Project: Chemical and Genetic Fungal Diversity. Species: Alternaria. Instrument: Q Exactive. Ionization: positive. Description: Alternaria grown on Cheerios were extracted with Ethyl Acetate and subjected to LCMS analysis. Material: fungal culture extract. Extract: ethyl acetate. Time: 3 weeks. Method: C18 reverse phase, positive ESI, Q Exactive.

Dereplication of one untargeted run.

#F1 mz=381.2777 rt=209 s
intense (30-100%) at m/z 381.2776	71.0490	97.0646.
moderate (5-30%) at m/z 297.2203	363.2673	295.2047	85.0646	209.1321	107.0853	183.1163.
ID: Composition C26H37O2+; not identified further.
Fragment ions: 381.2776 precursor | 363.2673 C26H35O+ (loss of H2O) | 297.2203 C21H29O+ (loss of C5H8O) | 295.2047 C21H27O+ (loss of C5H10O) | 209.1321 C16H17+ | 183.1163 C14H15+ | 107.0853 C8H11+ | 97.0646 C6H9O+ | 85.0646 C5H9O+ | 71.0490 C4H7O+

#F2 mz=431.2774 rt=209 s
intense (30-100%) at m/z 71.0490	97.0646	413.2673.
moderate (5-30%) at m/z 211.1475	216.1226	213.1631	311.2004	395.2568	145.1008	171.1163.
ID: Composition C26H39O5+; not identified further.
Fragment ions: 413.2673 C26H37O4+ (loss of H2O) | 395.2568 C26H35O3+ (loss of 2 H2O) | 311.2004 C21H27O2+ | 213.1631 C16H21+ | 211.1475 C16H19+ | 171.1163 C13H15+ | 145.1008 C11H13+ | 97.0646 C6H9O+ | 71.0490 C4H7O+

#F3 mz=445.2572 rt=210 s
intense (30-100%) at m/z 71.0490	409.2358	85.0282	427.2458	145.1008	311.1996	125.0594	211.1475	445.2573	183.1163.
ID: Composition C26H37O6+; not identified further.
Fragment ions: 445.2573 precursor | 427.2458 C26H35O5+ (loss of H2O) | 409.2358 C26H33O4+ (loss of 2 H2O) | 311.1996 C21H27O2+ | 211.1475 C16H19+ | 183.1163 C14H15+ | 145.1008 C11H13+ | 125.0594 C7H9O2+ | 85.0282 C4H5O2+ | 71.0490 C4H7O+

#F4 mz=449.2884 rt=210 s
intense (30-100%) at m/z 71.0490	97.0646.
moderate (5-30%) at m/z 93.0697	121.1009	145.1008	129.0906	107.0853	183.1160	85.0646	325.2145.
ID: Best ion formula, uncertain: C26H41O6+.
Fragment ions: 183.1160 C14H15+ | 145.1008 C11H13+ | 129.0906 C7H13O2+ | 107.0853 C8H11+ | 97.0646 C6H9O+ | 93.0697 C7H9+ | 85.0646 C5H9O+ | 71.0490 C4H7O+

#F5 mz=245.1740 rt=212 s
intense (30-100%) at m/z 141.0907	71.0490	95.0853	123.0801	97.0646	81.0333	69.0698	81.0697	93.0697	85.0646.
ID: C13H25O4+; most likely C13H24O4 as [M+H]+. No structure assigned.
Fragment ions: 141.0907 C8H13O2+ | 123.0801 C8H11O+ | 97.0646 C6H9O+ | 95.0853 C7H11+ | 93.0697 C7H9+ | 85.0646 C5H9O+ | 81.0697 C6H9+ | 81.0333 C5H5O+ | 71.0490 C4H7O+ | 69.0698 C5H9+

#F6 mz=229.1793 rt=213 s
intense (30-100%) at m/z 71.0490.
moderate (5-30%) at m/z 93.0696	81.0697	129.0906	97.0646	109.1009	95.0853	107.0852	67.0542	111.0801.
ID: C13H25O3+; most likely C13H24O3 as [M+H]+. No structure assigned.
Fragment ions: 129.0906 C7H13O2+ | 111.0801 C7H11O+ | 109.1009 C8H13+ | 107.0852 C8H11+ | 97.0646 C6H9O+ | 95.0853 C7H11+ | 93.0696 C7H9+ | 81.0697 C6H9+ | 71.0490 C4H7O+ | 67.0542 C5H7+

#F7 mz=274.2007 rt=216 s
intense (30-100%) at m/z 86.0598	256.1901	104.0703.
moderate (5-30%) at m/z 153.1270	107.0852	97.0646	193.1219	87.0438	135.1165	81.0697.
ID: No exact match. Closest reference: 3-hydroxynonanoyl GABA, CCCCCCC(O)CC(=O)NCCCC(=O)O ([M+H]+ 260.1856), shifted by +14.0157 (+CH2). (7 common, 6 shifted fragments) So [M+H]+ of C14H27NO4. The formula is firmer than the structure.
Fragment ions: 256.1901 C14H26NO3+ (loss of H2O) | 153.1270 C10H17O+ | 135.1165 C10H15+ | 107.0852 C8H11+ | 104.0703 C4H10NO2+ | 97.0646 C6H9O+ | 87.0438 C4H7O2+ | 86.0598 C4H8NO+ | 81.0697 C6H9+

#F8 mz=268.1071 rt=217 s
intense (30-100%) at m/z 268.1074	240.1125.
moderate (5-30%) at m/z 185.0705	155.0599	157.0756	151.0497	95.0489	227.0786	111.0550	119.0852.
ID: C15H14N3O2+; most likely C15H13N3O2 as [M+H]+. No structure assigned.
Fragment ions: 268.1074 precursor | 240.1125 C14H14N3O+ (loss of CO) | 185.0705 C11H9N2O+ (loss of C4H5NO) | 157.0756 C10H9N2+ | 155.0599 C10H7N2+ | 151.0497 C7H7N2O2+ | 119.0852 C9H11+ | 111.0550 C5H7N2O+ | 95.0489 C6H7O+

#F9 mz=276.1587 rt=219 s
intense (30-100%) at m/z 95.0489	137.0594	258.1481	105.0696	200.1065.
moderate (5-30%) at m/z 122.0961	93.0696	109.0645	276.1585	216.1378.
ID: Composition C16H22NO3+; not identified further.
Fragment ions: 276.1585 precursor | 258.1481 C16H20NO2+ (loss of H2O) | 216.1378 C14H18NO+ (loss of C2H4O2) | 200.1065 C13H14NO+ (loss of C3H8O2) | 137.0594 C8H9O2+ | 122.0961 C8H12N+ | 109.0645 C7H9O+ | 105.0696 C8H9+ | 95.0489 C6H7O+ | 93.0696 C7H9+

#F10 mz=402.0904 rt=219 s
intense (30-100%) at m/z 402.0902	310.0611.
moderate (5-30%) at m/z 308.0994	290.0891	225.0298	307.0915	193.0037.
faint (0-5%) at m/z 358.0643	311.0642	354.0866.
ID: C17H21N3NaO3S2+; most likely C17H21N3O3S2 as [M+Na]+. No structure assigned. Likely class: Carboxylic acids and derivatives.
Fragment ions: 402.0902 precursor | 358.0643 C15H17N3NaO2S2+ (loss of C2H4O) | 354.0866 C16H17N3NaO3S+ (loss of CH4S) | 310.0611 C14H13N3NaO2S+ (loss of C3H8OS) | 308.0994 C15H15N3NaO3+ (loss of C2H6S2) | 307.0915 C15H19N2OS2+ (loss of C2H2NNaO2) | 193.0037 C6H6N2NaO2S+
Ranked candidates for C17H21N3O3S2 [M+Na]+: CSC1(Cc2c[nH]c3ccccc23)NC(=O)C(SC)(C(C)O)NC1=O 36% | CSC1(Cc2c[nH]c3ccccc23)N=C(O)C(CO)(SC)N(C)C1=O 16% | CSC1(CO)NC(=O)C(Cc2c[nH]c3ccccc23)(SC)N(C)C1=O 4% | something else 44%

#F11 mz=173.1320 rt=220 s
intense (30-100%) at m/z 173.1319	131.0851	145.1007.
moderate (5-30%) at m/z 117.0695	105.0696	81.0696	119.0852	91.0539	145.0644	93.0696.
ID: Composition C13H17+; not identified further.
Fragment ions: 173.1319 precursor | 145.1007 C11H13+ (loss of C2H4) | 131.0851 C10H11+ (loss of C3H6) | 119.0852 C9H11+ (loss of C4H6) | 117.0695 C9H9+ (loss of C4H8) | 105.0696 C8H9+ (loss of C5H8) | 93.0696 C7H9+ (loss of C6H8) | 91.0539 C7H7+ (loss of C6H10) | 81.0696 C6H9+ (loss of C7H8)

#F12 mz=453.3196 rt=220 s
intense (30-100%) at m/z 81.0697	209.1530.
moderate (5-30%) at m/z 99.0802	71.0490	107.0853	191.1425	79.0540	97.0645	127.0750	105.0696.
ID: Composition C26H45O6+; not identified further.
Fragment ions: 209.1530 C13H21O2+ | 191.1425 C13H19O+ | 127.0750 C7H11O2+ | 107.0853 C8H11+ | 105.0696 C8H9+ | 99.0802 C6H11O+ | 97.0645 C6H9O+ | 81.0697 C6H9+ | 79.0540 C6H7+ | 71.0490 C4H7O+

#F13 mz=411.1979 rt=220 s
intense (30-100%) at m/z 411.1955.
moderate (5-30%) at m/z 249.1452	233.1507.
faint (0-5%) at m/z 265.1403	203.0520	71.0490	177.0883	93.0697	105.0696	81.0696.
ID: C19H32NaO8+; most likely C19H32O8 as [M+Na]+. No structure assigned.
Fragment ions: 411.1955 precursor | 265.1403 C13H22NaO4+ | 249.1452 C13H22NaO3+ | 233.1507 C13H22NaO2+ | 203.0520 C6H12NaO6+ | 177.0883 C9H14NaO2+ | 105.0696 C8H9+ | 93.0697 C7H9+ | 81.0696 C6H9+ | 71.0490 C4H7O+

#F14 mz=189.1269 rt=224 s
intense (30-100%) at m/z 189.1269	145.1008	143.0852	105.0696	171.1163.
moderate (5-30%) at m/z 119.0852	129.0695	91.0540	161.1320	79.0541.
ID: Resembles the [M+H-2H2O]+ spectrum of Dihydrojasmonic Acid (CCCCCC1C(=O)CCC1CC(=O)O, m/z 177.1274); the precursor differs by +C. (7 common, 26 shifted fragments) Ion formula C13H17O+. The link is tentative.
Fragment ions: 189.1269 precursor | 171.1163 C13H15+ (loss of H2O) | 161.1320 C12H17+ (loss of CO) | 145.1008 C11H13+ (loss of C2H4O) | 143.0852 C11H11+ (loss of C2H6O) | 129.0695 C10H9+ (loss of C3H8O) | 119.0852 C9H11+ (loss of C4H6O) | 105.0696 C8H9+ (loss of C5H8O) | 91.0540 C7H7+ (loss of C6H10O) | 79.0541 C6H7+

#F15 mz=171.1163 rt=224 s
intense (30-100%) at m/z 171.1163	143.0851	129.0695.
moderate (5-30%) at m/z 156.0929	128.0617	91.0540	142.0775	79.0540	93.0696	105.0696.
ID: Composition C13H15+; not identified further. May be an in-source fragment of F14.
Fragment ions: 171.1163 precursor | 156.0929 C12H12+• | 143.0851 C11H11+ (loss of C2H4) | 142.0775 C11H10+• | 129.0695 C10H9+ (loss of C3H6) | 128.0617 C10H8+• | 105.0696 C8H9+ (loss of C5H6) | 93.0696 C7H9+ (loss of C6H6) | 91.0540 C7H7+ (loss of C6H8) | 79.0540 C6H7+ (loss of C7H8)

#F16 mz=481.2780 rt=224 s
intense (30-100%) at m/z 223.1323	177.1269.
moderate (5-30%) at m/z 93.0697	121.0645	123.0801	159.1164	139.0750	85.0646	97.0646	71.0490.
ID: Composition C26H41O8+; not identified further.
Fragment ions: 223.1323 C13H19O3+ | 177.1269 C12H17O+ | 159.1164 C12H15+ | 139.0750 C8H11O2+ | 123.0801 C8H11O+ | 121.0645 C8H9O+ | 97.0646 C6H9O+ | 93.0697 C7H9+ | 85.0646 C5H9O+ | 71.0490 C4H7O+

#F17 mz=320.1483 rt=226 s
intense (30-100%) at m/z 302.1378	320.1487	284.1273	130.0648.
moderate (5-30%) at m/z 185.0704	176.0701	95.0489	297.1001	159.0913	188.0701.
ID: C17H22NO5+; most likely C17H21NO5 as [M+H]+. No structure assigned.
Fragment ions: 320.1487 precursor | 302.1378 C17H20NO4+ (loss of H2O) | 284.1273 C17H18NO3+ (loss of 2 H2O) | 188.0701 C11H10NO2+ | 176.0701 C10H10NO2+ | 130.0648 C9H8N+ | 95.0489 C6H7O+

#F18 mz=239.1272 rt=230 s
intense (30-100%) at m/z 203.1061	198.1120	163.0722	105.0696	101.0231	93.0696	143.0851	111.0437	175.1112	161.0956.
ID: Composition C13H19O4+; not identified further.
Fragment ions: 203.1061 C13H15O2+ (loss of 2 H2O) | 175.1112 C12H15O+ (loss of CH2O2 + H2O) | 161.0956 C11H13O+ (loss of C2H6O3) | 143.0851 C11H11+ (loss of C2H8O4) | 111.0437 C6H7O2+ | 105.0696 C8H9+ | 101.0231 C4H5O3+ | 93.0696 C7H9+

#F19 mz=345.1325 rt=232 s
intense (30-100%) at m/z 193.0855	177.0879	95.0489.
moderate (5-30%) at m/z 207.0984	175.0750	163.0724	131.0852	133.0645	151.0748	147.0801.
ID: Composition C19H21O6+; not identified further.
Fragment ions: 193.0855 C11H13O3+ | 175.0750 C11H11O2+ | 151.0748 C9H11O2+ | 147.0801 C10H11O+ | 133.0645 C9H9O+ | 131.0852 C10H11+ | 95.0489 C6H7O+

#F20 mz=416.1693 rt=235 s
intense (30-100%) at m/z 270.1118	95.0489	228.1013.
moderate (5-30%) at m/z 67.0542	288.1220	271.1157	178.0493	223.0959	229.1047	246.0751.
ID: Composition C22H26NO7+; not identified further.
Fragment ions: 288.1220 C16H18NO4+ | 270.1118 C16H16NO3+ | 246.0751 C13H12NO4+ | 228.1013 C14H14NO2+ | 223.0959 C12H15O4+ | 178.0493 C9H8NO3+ | 95.0489 C6H7O+ | 67.0542 C5H7+

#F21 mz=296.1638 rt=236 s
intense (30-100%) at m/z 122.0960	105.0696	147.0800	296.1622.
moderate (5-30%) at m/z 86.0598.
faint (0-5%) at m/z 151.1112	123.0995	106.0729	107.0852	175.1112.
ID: Composition C19H22NO2+; not identified further.
Fragment ions: 296.1622 precursor | 151.1112 C10H15O+ | 147.0800 C10H11O+ | 122.0960 C8H12N+ | 105.0696 C8H9+ | 86.0598 C4H8NO+

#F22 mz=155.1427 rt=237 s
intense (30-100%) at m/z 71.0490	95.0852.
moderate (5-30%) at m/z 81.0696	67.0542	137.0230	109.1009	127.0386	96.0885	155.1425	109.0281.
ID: C10H19O+; most likely C10H18O as [M+H]+. No structure assigned.
Fragment ions: 155.1425 precursor | 109.1009 C8H13+ (loss of C2H6O) | 95.0852 C7H11+ (loss of C3H8O) | 81.0696 C6H9+ (loss of C4H10O) | 71.0490 C4H7O+ (loss of C6H12) | 67.0542 C5H7+ (loss of C5H12O)
Ranked candidates for C10H18O [M+H]+: Linalool, C=CC(C)(O)CCC=C(C)C 31% | something else 69%

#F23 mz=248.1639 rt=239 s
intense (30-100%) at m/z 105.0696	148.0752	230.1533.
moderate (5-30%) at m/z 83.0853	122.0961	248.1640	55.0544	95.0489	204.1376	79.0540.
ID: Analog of 3-hydroxypentanoyl phenethylamine (CCC(O)CC(=O)NCCc1ccccc1); mass difference +26.0157, +C2H2. 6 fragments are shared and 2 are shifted. Likely C15H21NO2, observed as [M+H]+. Suggests C2H2 more (two carbons and a double bond). Treat the relationship as a lead only.
Fragment ions: 248.1640 precursor | 230.1533 C15H20NO+ (loss of H2O) | 204.1376 C13H18NO+ (loss of C2H4O) | 148.0752 C9H10NO+ | 122.0961 C8H12N+ | 105.0696 C8H9+ | 79.0540 C6H7+ | 55.0544 C4H7+

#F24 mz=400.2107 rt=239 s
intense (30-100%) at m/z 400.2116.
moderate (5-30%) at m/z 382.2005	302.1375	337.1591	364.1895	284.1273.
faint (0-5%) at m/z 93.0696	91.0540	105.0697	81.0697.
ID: Composition C23H30NO5+; not identified further.
Fragment ions: 400.2116 precursor | 382.2005 C23H28NO4+ (loss of H2O) | 364.1895 C23H26NO3+ (loss of 2 H2O) | 302.1375 C17H20NO4+ (loss of C6H10O) | 284.1273 C17H18NO3+ | 105.0697 C8H9+ | 93.0696 C7H9+ | 91.0540 C7H7+ | 81.0697 C6H9+

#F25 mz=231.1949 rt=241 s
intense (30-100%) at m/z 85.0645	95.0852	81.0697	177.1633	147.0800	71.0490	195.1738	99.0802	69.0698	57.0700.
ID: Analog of 12-Hydroxy lauric acid (O=C(O)CCCCCCCCCCCO); mass difference +14.0157, +CH2. 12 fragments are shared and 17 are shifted. Ion C13H27O3+, neutral C13H26O3. Treat the relationship as a lead only.
Fragment ions: 195.1738 C13H23O+ (loss of 2 H2O) | 177.1633 C13H21+ (loss of 3 H2O) | 99.0802 C6H11O+ | 95.0852 C7H11+ | 85.0645 C5H9O+ | 81.0697 C6H9+ | 71.0490 C4H7O+ | 69.0698 C5H9+ | 57.0700 C4H9+

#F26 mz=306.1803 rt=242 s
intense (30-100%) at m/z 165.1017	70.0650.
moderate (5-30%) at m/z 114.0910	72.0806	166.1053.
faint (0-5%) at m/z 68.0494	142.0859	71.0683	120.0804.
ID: Best ion formula, uncertain: C16H24N3O3+.
Fragment ions: 165.1017 C9H13N2O+ | 114.0910 C6H12NO+ | 72.0806 C4H10N+ | 70.0650 C4H8N+ | 68.0494 C4H6N+

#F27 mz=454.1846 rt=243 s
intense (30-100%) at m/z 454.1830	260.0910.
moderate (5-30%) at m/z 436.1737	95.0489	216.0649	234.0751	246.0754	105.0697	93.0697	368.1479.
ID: Best ion formula, uncertain: C25H28NO7+.
Fragment ions: 454.1830 precursor | 436.1737 C25H26NO6+ (loss of H2O) | 368.1479 C21H22NO5+ (loss of C4H6O2) | 260.0910 C14H14NO4+ | 246.0754 C13H12NO4+ | 234.0751 C12H12NO4+ | 216.0649 C12H10NO3+ | 105.0697 C8H9+ | 95.0489 C6H7O+ | 93.0697 C7H9+

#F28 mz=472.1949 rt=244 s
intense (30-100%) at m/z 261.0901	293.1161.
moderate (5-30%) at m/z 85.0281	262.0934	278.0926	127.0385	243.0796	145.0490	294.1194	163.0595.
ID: C25H30NO8+; most likely C25H26O8 as [M+NH4]+. No structure assigned.
Fragment ions: 293.1161 C19H17O3+ | 278.0926 C18H14O3+• | 261.0901 C18H13O2+ | 243.0796 C18H11O+ | 163.0595 C6H11O5+ | 145.0490 C6H9O4+ | 127.0385 C6H7O3+ | 85.0281 C4H5O2+
Ranked candidates for C25H26O8 [M+NH4]+: Methyl-terfestatin A, COc1c(OC2OC(CO)C(O)C(O)C2O)c(-c2ccccc2)cc(O)c1-c1ccccc1 10% | COc1c(-c2ccccc2)cc(OC2OC(CO)C(O)C(O)C2O)c(-c2ccccc2)c1O (in silico) 3% | something else 87%

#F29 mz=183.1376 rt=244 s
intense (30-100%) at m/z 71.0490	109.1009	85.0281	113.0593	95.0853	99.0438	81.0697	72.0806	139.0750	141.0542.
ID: C11H19O2+; most likely C11H18O2 as [M+H]+. No structure assigned.
Fragment ions: 139.0750 C8H11O2+ (loss of C3H8) | 113.0593 C6H9O2+ (loss of C5H10) | 109.1009 C8H13+ (loss of C3H6O2) | 99.0438 C5H7O2+ (loss of C6H12) | 95.0853 C7H11+ (loss of C4H8O2) | 85.0281 C4H5O2+ (loss of C7H14) | 81.0697 C6H9+ | 71.0490 C4H7O+

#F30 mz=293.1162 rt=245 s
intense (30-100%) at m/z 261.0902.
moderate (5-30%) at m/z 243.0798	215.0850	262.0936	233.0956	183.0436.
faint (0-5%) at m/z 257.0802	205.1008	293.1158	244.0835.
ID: Composition C19H17O3+; not identified further.
Fragment ions: 293.1158 precursor | 261.0902 C18H13O2+ (loss of CH4O) | 243.0798 C18H11O+ (loss of CH6O2) | 233.0956 C17H13O+ (loss of C2H4O2) | 215.0850 C17H11+ (loss of C2H6O3) | 183.0436 C12H7O2+
